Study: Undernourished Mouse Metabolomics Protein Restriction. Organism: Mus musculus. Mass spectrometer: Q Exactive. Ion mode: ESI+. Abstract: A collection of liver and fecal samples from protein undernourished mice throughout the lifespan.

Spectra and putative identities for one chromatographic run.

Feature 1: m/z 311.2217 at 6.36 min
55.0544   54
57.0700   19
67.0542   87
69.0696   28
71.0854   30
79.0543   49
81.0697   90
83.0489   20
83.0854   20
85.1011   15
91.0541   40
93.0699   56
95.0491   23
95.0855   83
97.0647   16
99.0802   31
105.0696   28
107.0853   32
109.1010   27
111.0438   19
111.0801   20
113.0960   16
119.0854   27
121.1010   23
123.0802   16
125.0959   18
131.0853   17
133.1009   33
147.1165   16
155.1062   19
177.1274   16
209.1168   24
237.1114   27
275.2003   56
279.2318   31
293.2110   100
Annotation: Composition C18H31O4+; not identified further.
Peak assignments: m/z 55.0544 C4H7+ | m/z 57.0700 C4H9+ | m/z 67.0542 C5H7+ | m/z 69.0696 C5H9+ | m/z 71.0854 C5H11+ | m/z 79.0543 C6H7+ | m/z 81.0697 C6H9+ | m/z 83.0489 C5H7O+ | m/z 83.0854 C6H11+ | m/z 85.1011 C6H13+ | m/z 91.0541 C7H7+ | m/z 93.0699 C7H9+ | m/z 95.0491 C6H7O+ | m/z 95.0855 C7H11+ | m/z 97.0647 C6H9O+ | m/z 99.0802 C6H11O+ | m/z 105.0696 C8H9+ | m/z 107.0853 C8H11+ | m/z 109.1010 C8H13+ | m/z 111.0438 C6H7O2+ | m/z 111.0801 C7H11O+ | m/z 113.0960 C7H13O+ (loss of C11H18O3) | m/z 119.0854 C9H11+ (loss of C9H20O4) | m/z 121.1010 C9H13+ (loss of C9H18O4) | m/z 123.0802 C8H11O+ (loss of C10H20O3) | m/z 125.0959 C8H13O+ (loss of C10H18O3) | m/z 131.0853 C10H11+ (loss of C8H20O4) | m/z 133.1009 C10H13+ (loss of C8H18O4) | m/z 147.1165 C11H15+ (loss of C7H16O4) | m/z 155.1062 C9H15O2+ (loss of C9H16O2) | m/z 177.1274 C12H17O+ (loss of C6H14O3) | m/z 209.1168 C12H17O3+ (loss of C6H14O) | m/z 275.2003 C18H27O2+ (loss of 2 H2O) | m/z 293.2110 C18H29O3+ (loss of H2O)

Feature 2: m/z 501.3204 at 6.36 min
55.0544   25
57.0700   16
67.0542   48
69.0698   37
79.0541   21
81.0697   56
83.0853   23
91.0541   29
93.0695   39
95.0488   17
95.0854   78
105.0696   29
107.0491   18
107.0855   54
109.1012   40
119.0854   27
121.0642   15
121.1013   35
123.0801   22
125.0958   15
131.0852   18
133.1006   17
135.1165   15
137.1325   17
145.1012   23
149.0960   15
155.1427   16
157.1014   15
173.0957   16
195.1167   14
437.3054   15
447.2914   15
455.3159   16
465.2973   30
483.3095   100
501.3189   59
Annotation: Composition C30H45O6+; not identified further. Likely class: Prenol lipids.
Peak assignments: m/z 55.0544 C4H7+ | m/z 57.0700 C4H9+ | m/z 67.0542 C5H7+ | m/z 69.0698 C5H9+ | m/z 79.0541 C6H7+ | m/z 81.0697 C6H9+ | m/z 83.0853 C6H11+ | m/z 91.0541 C7H7+ | m/z 93.0695 C7H9+ | m/z 95.0488 C6H7O+ | m/z 95.0854 C7H11+ | m/z 105.0696 C8H9+ | m/z 107.0491 C7H7O+ | m/z 107.0855 C8H11+ | m/z 109.1012 C8H13+ | m/z 119.0854 C9H11+ | m/z 121.0642 C8H9O+ | m/z 121.1013 C9H13+ | m/z 123.0801 C8H11O+ | m/z 125.0958 C8H13O+ | m/z 131.0852 C10H11+ | m/z 133.1006 C10H13+ | m/z 135.1165 C10H15+ | m/z 137.1325 C10H17+ | m/z 145.1012 C11H13+ | m/z 149.0960 C10H13O+ | m/z 155.1427 C10H19O+ | m/z 157.1014 C12H13+ | m/z 173.0957 C12H13O+ | m/z 195.1167 C15H15+ | m/z 437.3054 C29H41O3+ (loss of CH2O2 + H2O) | m/z 455.3159 C29H43O4+ (loss of CH2O2) | m/z 483.3095 C30H43O5+ (loss of H2O) | m/z 501.3189 precursor

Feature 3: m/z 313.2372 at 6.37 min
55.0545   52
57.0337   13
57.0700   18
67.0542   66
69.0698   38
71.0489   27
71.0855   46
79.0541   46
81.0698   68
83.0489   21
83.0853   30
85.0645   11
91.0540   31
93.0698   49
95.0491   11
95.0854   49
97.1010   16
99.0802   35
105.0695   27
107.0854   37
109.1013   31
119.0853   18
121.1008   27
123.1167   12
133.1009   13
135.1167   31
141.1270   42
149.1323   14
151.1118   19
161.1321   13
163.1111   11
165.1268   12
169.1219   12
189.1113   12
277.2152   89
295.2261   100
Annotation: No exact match. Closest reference: FA 18:3;O ([M+H]+ 295.2268), shifted by +18.0106 (+H2O). Ion formula C18H33O4+. Suggests water added: a hydrated form, or a less dehydrated ion of the same compound. Treat the relationship as a lead only.
Peak assignments: m/z 55.0545 C4H7+ | m/z 57.0337 C3H5O+ | m/z 57.0700 C4H9+ | m/z 67.0542 C5H7+ | m/z 69.0698 C5H9+ | m/z 71.0489 C4H7O+ | m/z 71.0855 C5H11+ | m/z 79.0541 C6H7+ | m/z 81.0698 C6H9+ | m/z 83.0489 C5H7O+ | m/z 83.0853 C6H11+ | m/z 85.0645 C5H9O+ | m/z 91.0540 C7H7+ | m/z 93.0698 C7H9+ | m/z 95.0491 C6H7O+ | m/z 95.0854 C7H11+ | m/z 97.1010 C7H13+ | m/z 99.0802 C6H11O+ | m/z 105.0695 C8H9+ | m/z 107.0854 C8H11+ | m/z 109.1013 C8H13+ | m/z 119.0853 C9H11+ (loss of C9H22O4) | m/z 121.1008 C9H13+ (loss of C9H20O4) | m/z 123.1167 C9H15+ (loss of C9H18O4) | m/z 133.1009 C10H13+ (loss of C8H20O4) | m/z 135.1167 C10H15+ (loss of C8H18O4) | m/z 141.1270 C9H17O+ (loss of C9H16O3) | m/z 149.1323 C11H17+ (loss of C7H16O4) | m/z 151.1118 C10H15O+ (loss of C8H18O3) | m/z 161.1321 C12H17+ (loss of C6H16O4) | m/z 163.1111 C11H15O+ (loss of C7H18O3) | m/z 165.1268 C11H17O+ (loss of C7H16O3) | m/z 169.1219 C10H17O2+ (loss of C8H16O2) | m/z 277.2152 C18H29O2+ (loss of 2 H2O) | m/z 295.2261 C18H31O3+ (loss of H2O)

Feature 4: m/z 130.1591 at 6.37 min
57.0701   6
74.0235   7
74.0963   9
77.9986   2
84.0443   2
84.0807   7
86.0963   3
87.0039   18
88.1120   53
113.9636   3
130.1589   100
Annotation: Composition C8H20N+; not identified further. Likely class: Organonitrogen compounds.
Peak assignments: m/z 57.0701 C4H9+ (loss of C4H11N) | m/z 74.0963 C4H12N+ (loss of C4H8) | m/z 86.0963 C5H12N+ (loss of C3H8) | m/z 88.1120 C5H14N+ (loss of C3H6) | m/z 130.1589 precursor

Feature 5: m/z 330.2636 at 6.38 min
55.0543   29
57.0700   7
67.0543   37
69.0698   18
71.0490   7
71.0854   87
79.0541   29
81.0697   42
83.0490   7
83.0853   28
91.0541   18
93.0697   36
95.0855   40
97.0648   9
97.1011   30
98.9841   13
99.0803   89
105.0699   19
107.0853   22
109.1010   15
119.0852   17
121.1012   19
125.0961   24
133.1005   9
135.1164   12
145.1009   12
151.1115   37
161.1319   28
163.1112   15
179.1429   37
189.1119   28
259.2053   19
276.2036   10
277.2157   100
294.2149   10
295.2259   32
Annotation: Composition C18H36NO4+; not identified further.
Peak assignments: m/z 55.0543 C4H7+ | m/z 57.0700 C4H9+ | m/z 67.0543 C5H7+ | m/z 69.0698 C5H9+ | m/z 71.0490 C4H7O+ | m/z 71.0854 C5H11+ | m/z 79.0541 C6H7+ | m/z 81.0697 C6H9+ | m/z 83.0490 C5H7O+ | m/z 83.0853 C6H11+ | m/z 91.0541 C7H7+ | m/z 93.0697 C7H9+ | m/z 95.0855 C7H11+ | m/z 97.0648 C6H9O+ | m/z 97.1011 C7H13+ | m/z 99.0803 C6H11O+ | m/z 105.0699 C8H9+ | m/z 107.0853 C8H11+ | m/z 109.1010 C8H13+ | m/z 119.0852 C9H11+ | m/z 121.1012 C9H13+ | m/z 125.0961 C8H13O+ | m/z 133.1005 C10H13+ (loss of C8H23NO4) | m/z 135.1164 C10H15+ (loss of C8H21NO4) | m/z 145.1009 C11H13+ (loss of C7H23NO4) | m/z 151.1115 C10H15O+ (loss of C8H21NO3) | m/z 161.1319 C12H17+ (loss of C6H19NO4) | m/z 163.1112 C11H15O+ (loss of C7H21NO3) | m/z 179.1429 C12H19O+ (loss of C6H17NO3) | m/z 189.1119 C9H17O4+ (loss of C9H19N) | m/z 259.2053 C18H27O+ (loss of H9NO3) | m/z 277.2157 C18H29O2+ (loss of 2 H2O + NH3) | m/z 295.2259 C18H31O3+ (loss of H2O + NH3)

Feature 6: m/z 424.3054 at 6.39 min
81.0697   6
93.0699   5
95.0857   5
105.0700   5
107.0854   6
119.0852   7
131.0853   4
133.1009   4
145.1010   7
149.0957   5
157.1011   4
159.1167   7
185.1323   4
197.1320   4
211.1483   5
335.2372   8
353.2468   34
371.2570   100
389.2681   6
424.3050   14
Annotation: [M+NH4]+ of 3-Dehydrocholic acid (C24H38O5); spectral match. CC(CCC(=O)O)C1CCC2C3C(O)CC4CC(=O)CCC4(C)C3CC(O)C12C. Compound class: Steroids and steroid derivatives.
Peak assignments: m/z 81.0697 C6H9+ | m/z 93.0699 C7H9+ | m/z 95.0857 C7H11+ | m/z 105.0700 C8H9+ | m/z 107.0854 C8H11+ | m/z 119.0852 C9H11+ | m/z 131.0853 C10H11+ | m/z 133.1009 C10H13+ | m/z 145.1010 C11H13+ | m/z 157.1011 C12H13+ | m/z 159.1167 C12H15+ | m/z 185.1323 C14H17+ | m/z 197.1320 C15H17+ | m/z 211.1483 C16H19+ | m/z 335.2372 C24H31O+ (loss of H11NO4) | m/z 353.2468 C24H33O2+ (loss of H9NO3) | m/z 371.2570 C24H35O3+ (loss of 2 H2O + NH3) | m/z 424.3050 precursor

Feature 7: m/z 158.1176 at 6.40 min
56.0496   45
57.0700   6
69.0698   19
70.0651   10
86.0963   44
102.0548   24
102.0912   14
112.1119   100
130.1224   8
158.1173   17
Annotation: C8H16NO2+; most likely C8H15NO2 as [M+H]+. No structure assigned.
Peak assignments: m/z 56.0496 C3H6N+ (loss of C5H10O2) | m/z 57.0700 C4H9+ (loss of C4H7NO2) | m/z 69.0698 C5H9+ (loss of C3H7NO2) | m/z 70.0651 C4H8N+ (loss of C4H8O2) | m/z 86.0963 C5H12N+ (loss of C3H4O2) | m/z 102.0548 C4H8NO2+ (loss of C4H8) | m/z 102.0912 C5H12NO+ (loss of C3H4O) | m/z 112.1119 C7H14N+ (loss of CH2O2) | m/z 130.1224 C7H16NO+ (loss of CO) | m/z 158.1173 precursor
Chance of each structure for C8H15NO2 [M+H]+: 2-(ethenylamino)-4-methylpentanoic acid, C=CNC(CC(C)C)C(=O)O: 0.13 | 2-methyl-4-(2-methylpropyl)-1,3-oxazolidin-5-one, CC(C)CC1NC(C)OC1=O: 0.04 | not listed: 0.83

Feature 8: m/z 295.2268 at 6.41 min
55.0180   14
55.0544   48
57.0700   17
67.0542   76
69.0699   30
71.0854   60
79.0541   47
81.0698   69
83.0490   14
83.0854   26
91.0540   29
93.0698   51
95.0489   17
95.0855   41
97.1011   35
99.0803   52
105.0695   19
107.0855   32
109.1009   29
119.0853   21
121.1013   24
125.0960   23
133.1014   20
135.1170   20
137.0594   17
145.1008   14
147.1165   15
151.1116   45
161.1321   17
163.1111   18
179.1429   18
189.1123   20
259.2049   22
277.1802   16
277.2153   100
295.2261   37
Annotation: Composition C18H31O3+; not identified further.
Peak assignments: m/z 55.0180 C3H3O+ | m/z 55.0544 C4H7+ | m/z 57.0700 C4H9+ | m/z 67.0542 C5H7+ | m/z 69.0699 C5H9+ | m/z 71.0854 C5H11+ | m/z 79.0541 C6H7+ | m/z 81.0698 C6H9+ | m/z 83.0490 C5H7O+ | m/z 83.0854 C6H11+ | m/z 91.0540 C7H7+ | m/z 93.0698 C7H9+ | m/z 95.0489 C6H7O+ | m/z 95.0855 C7H11+ | m/z 97.1011 C7H13+ (loss of C11H18O3) | m/z 99.0803 C6H11O+ (loss of C12H20O2) | m/z 105.0695 C8H9+ (loss of C10H22O3) | m/z 107.0855 C8H11+ (loss of C10H20O3) | m/z 109.1009 C8H13+ (loss of C10H18O3) | m/z 119.0853 C9H11+ (loss of C9H20O3) | m/z 121.1013 C9H13+ (loss of C9H18O3) | m/z 125.0960 C8H13O+ (loss of C10H18O2) | m/z 133.1014 C10H13+ (loss of C8H18O3) | m/z 135.1170 C10H15+ (loss of C8H16O3) | m/z 137.0594 C8H9O2+ (loss of C10H22O) | m/z 145.1008 C11H13+ (loss of C7H18O3) | m/z 147.1165 C11H15+ (loss of C7H16O3) | m/z 151.1116 C10H15O+ (loss of C8H16O2) | m/z 161.1321 C12H17+ (loss of C6H14O3) | m/z 163.1111 C11H15O+ (loss of C7H16O2) | m/z 179.1429 C12H19O+ (loss of C6H12O2) | m/z 259.2049 C18H27O+ (loss of 2 H2O) | m/z 277.2153 C18H29O2+ (loss of H2O) | m/z 295.2261 precursor

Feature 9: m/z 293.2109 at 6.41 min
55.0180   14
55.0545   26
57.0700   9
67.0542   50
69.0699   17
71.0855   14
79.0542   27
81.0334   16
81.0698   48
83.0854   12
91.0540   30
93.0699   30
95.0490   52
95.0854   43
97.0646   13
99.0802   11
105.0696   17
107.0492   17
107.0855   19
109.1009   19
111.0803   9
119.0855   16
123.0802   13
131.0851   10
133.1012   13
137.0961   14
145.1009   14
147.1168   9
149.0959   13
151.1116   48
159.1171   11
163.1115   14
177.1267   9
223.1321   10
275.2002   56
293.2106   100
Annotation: Composition C18H29O3+; not identified further. Likely class: Fatty Acyls.
Peak assignments: m/z 55.0180 C3H3O+ | m/z 55.0545 C4H7+ | m/z 57.0700 C4H9+ | m/z 67.0542 C5H7+ | m/z 69.0699 C5H9+ | m/z 71.0855 C5H11+ | m/z 79.0542 C6H7+ | m/z 81.0334 C5H5O+ | m/z 81.0698 C6H9+ | m/z 83.0854 C6H11+ | m/z 91.0540 C7H7+ | m/z 93.0699 C7H9+ | m/z 95.0490 C6H7O+ (loss of C12H22O2) | m/z 95.0854 C7H11+ (loss of C11H18O3) | m/z 97.0646 C6H9O+ (loss of C12H20O2) | m/z 99.0802 C6H11O+ (loss of C12H18O2) | m/z 105.0696 C8H9+ (loss of C10H20O3) | m/z 107.0492 C7H7O+ (loss of C11H22O2) | m/z 107.0855 C8H11+ (loss of C10H18O3) | m/z 109.1009 C8H13+ (loss of C10H16O3) | m/z 111.0803 C7H11O+ (loss of C11H18O2) | m/z 119.0855 C9H11+ (loss of C9H18O3) | m/z 123.0802 C8H11O+ (loss of C10H18O2) | m/z 131.0851 C10H11+ (loss of C8H18O3) | m/z 133.1012 C10H13+ (loss of C8H16O3) | m/z 137.0961 C9H13O+ (loss of C9H16O2) | m/z 145.1009 C11H13+ (loss of C7H16O3) | m/z 147.1168 C11H15+ (loss of C7H14O3) | m/z 149.0959 C10H13O+ (loss of C8H16O2) | m/z 151.1116 C10H15O+ (loss of C8H14O2) | m/z 159.1171 C12H15+ (loss of C6H14O3) | m/z 163.1115 C11H15O+ (loss of C7H14O2) | m/z 177.1267 C12H17O+ (loss of C6H12O2) | m/z 223.1321 C13H19O3+ (loss of C5H10) | m/z 275.2002 C18H27O2+ (loss of H2O) | m/z 293.2106 precursor

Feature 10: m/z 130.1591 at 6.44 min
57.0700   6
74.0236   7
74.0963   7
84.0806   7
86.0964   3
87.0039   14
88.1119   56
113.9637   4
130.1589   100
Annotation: Composition C8H20N+; not identified further. Likely class: Organonitrogen compounds.
Peak assignments: m/z 57.0700 C4H9+ (loss of C4H11N) | m/z 74.0963 C4H12N+ (loss of C4H8) | m/z 86.0964 C5H12N+ (loss of C3H8) | m/z 88.1119 C5H14N+ (loss of C3H6) | m/z 130.1589 precursor

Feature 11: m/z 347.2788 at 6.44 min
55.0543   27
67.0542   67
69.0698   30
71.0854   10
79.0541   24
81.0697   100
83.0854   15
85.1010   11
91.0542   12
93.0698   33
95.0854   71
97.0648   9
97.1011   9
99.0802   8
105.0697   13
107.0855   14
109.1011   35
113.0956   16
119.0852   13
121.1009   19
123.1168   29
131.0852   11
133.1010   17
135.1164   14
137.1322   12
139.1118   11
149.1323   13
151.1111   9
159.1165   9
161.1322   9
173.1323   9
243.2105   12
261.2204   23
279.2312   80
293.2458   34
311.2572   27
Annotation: C19H39O5+; most likely C19H38O5 as [M+H]+. No structure assigned. Likely class: Fatty Acyls.
Peak assignments: m/z 55.0543 C4H7+ | m/z 67.0542 C5H7+ | m/z 69.0698 C5H9+ | m/z 71.0854 C5H11+ | m/z 79.0541 C6H7+ | m/z 81.0697 C6H9+ | m/z 83.0854 C6H11+ | m/z 85.1010 C6H13+ | m/z 91.0542 C7H7+ | m/z 93.0698 C7H9+ | m/z 95.0854 C7H11+ | m/z 97.0648 C6H9O+ | m/z 97.1011 C7H13+ | m/z 99.0802 C6H11O+ | m/z 105.0697 C8H9+ | m/z 107.0855 C8H11+ | m/z 109.1011 C8H13+ | m/z 113.0956 C7H13O+ | m/z 119.0852 C9H11+ | m/z 121.1009 C9H13+ | m/z 123.1168 C9H15+ | m/z 131.0852 C10H11+ | m/z 133.1010 C10H13+ | m/z 135.1164 C10H15+ | m/z 137.1322 C10H17+ | m/z 139.1118 C9H15O+ | m/z 149.1323 C11H17+ (loss of C8H22O5) | m/z 151.1111 C10H15O+ (loss of C9H24O4) | m/z 159.1165 C12H15+ (loss of C7H24O5) | m/z 161.1322 C12H17+ (loss of C7H22O5) | m/z 173.1323 C13H17+ (loss of C6H22O5) | m/z 243.2105 C18H27+ (loss of CH12O5) | m/z 261.2204 C18H29O+ (loss of CH10O4) | m/z 279.2312 C18H31O2+ (loss of CH8O3) | m/z 311.2572 C19H35O3+ (loss of 2 H2O)
Chance of each structure for C19H38O5 [M+H]+: methyl (9S,12S,13S)-9,12,13-trihydroxyoctadecanoate, CCCCCC(O)C(O)CCC(O)CCCCCCCC(=O)OC: 0.30 | methyl 9,10,13-trihydroxyoctadecanoate, CCCCCC(O)CCC(O)C(O)CCCCCCCC(=O)OC: 0.05 | methyl 9,10,12-trihydroxyoctadecanoate, CCCCCCC(O)CC(O)C(O)CCCCCCCC(=O)OC: 0.03 | CCCCCC(O)C(O)CC(O)CCCCCCCCC(=O)OC (in silico): 0.03 | not listed: 0.59

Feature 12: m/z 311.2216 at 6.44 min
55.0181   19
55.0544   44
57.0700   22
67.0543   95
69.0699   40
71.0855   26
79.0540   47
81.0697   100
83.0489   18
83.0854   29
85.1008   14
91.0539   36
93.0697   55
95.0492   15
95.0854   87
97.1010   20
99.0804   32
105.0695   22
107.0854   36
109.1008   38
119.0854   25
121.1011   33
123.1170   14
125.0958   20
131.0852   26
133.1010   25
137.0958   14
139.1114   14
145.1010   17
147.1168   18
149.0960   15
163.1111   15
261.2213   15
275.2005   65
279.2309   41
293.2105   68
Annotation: Composition C18H31O4+; not identified further.
Peak assignments: m/z 55.0181 C3H3O+ | m/z 55.0544 C4H7+ | m/z 57.0700 C4H9+ | m/z 67.0543 C5H7+ | m/z 69.0699 C5H9+ | m/z 71.0855 C5H11+ | m/z 79.0540 C6H7+ | m/z 81.0697 C6H9+ | m/z 83.0489 C5H7O+ | m/z 83.0854 C6H11+ | m/z 85.1008 C6H13+ | m/z 91.0539 C7H7+ | m/z 93.0697 C7H9+ | m/z 95.0492 C6H7O+ | m/z 95.0854 C7H11+ | m/z 97.1010 C7H13+ | m/z 99.0804 C6H11O+ | m/z 105.0695 C8H9+ | m/z 107.0854 C8H11+ | m/z 109.1008 C8H13+ | m/z 119.0854 C9H11+ (loss of C9H20O4) | m/z 121.1011 C9H13+ (loss of C9H18O4) | m/z 123.1170 C9H15+ (loss of C9H16O4) | m/z 125.0958 C8H13O+ (loss of C10H18O3) | m/z 131.0852 C10H11+ (loss of C8H20O4) | m/z 133.1010 C10H13+ (loss of C8H18O4) | m/z 137.0958 C9H13O+ (loss of C9H18O3) | m/z 139.1114 C9H15O+ (loss of C9H16O3) | m/z 145.1010 C11H13+ (loss of C7H18O4) | m/z 147.1168 C11H15+ (loss of C7H16O4) | m/z 149.0960 C10H13O+ (loss of C8H18O3) | m/z 163.1111 C11H15O+ (loss of C7H16O3) | m/z 275.2005 C18H27O2+ (loss of 2 H2O) | m/z 293.2105 C18H29O3+ (loss of H2O)
